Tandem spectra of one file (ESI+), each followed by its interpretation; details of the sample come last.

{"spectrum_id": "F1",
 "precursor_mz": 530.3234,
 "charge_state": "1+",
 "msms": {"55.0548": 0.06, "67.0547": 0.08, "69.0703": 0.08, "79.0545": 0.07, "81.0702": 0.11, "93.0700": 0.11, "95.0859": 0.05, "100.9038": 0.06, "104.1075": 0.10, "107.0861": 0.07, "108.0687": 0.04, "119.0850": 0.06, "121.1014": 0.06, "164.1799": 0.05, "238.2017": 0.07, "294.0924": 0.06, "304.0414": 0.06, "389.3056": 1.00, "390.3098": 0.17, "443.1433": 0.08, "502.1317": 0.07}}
[M+H]+ of LPE 22:4, C27H48NO7P (rule-based lipid annotation). Retention time: 385 s.
Assigned peaks: 55.0548 C4H7+; 67.0547 C5H7+; 69.0703 C5H9+; 79.0545 C6H7+; 81.0702 C6H9+; 93.0700 C7H9+; 95.0859 C7H11+; 107.0861 C8H11+; 119.0850 C9H11+; 121.1014 C9H13+; 389.3056 C25H41O3+

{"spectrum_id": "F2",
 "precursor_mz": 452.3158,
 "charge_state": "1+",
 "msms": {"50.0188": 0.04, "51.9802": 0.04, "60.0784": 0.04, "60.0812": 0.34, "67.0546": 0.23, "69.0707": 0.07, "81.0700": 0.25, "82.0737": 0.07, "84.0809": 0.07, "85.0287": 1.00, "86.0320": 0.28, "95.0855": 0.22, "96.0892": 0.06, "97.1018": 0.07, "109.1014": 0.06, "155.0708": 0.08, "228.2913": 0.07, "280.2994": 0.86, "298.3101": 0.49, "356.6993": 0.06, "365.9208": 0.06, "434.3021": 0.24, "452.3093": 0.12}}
C29H42NO3+ fits the precursor and fragments; [M+H]+ of C29H41NO3. Structure not assigned. Retention time: 398 s.
Assigned peaks: 60.0812 C3H10N+; 67.0546 C5H7+; 69.0707 C5H9+; 81.0700 C6H9+; 84.0809 C5H10N+; 85.0287 C4H5O2+; 95.0855 C7H11+; 97.1018 C7H13+; 109.1014 C8H13+; 155.0708 C8H11O3+

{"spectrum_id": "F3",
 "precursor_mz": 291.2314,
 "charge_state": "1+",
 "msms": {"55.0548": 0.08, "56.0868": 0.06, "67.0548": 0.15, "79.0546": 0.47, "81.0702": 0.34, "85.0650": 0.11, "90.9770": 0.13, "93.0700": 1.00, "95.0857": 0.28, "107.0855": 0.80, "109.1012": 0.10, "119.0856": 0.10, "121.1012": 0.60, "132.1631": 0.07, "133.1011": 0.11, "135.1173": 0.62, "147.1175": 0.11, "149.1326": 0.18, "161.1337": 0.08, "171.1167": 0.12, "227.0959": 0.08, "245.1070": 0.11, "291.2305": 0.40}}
Ion formula C19H31O2+; adduct and structure open. Class: Fatty Acyls. Estimated probability 1.00. Retention time: 417 s.
Assigned peaks: 55.0548 C4H7+; 67.0548 C5H7+; 79.0546 C6H7+; 81.0702 C6H9+; 85.0650 C5H9O+; 93.0700 C7H9+; 95.0857 C7H11+; 107.0855 C8H11+; 109.1012 C8H13+; 119.0856 C9H11+; 121.1012 C9H13+; 133.1011 C10H13+; 135.1173 C10H15+; 147.1175 C11H15+; 149.1326 C11H17+; 291.2305 precursor
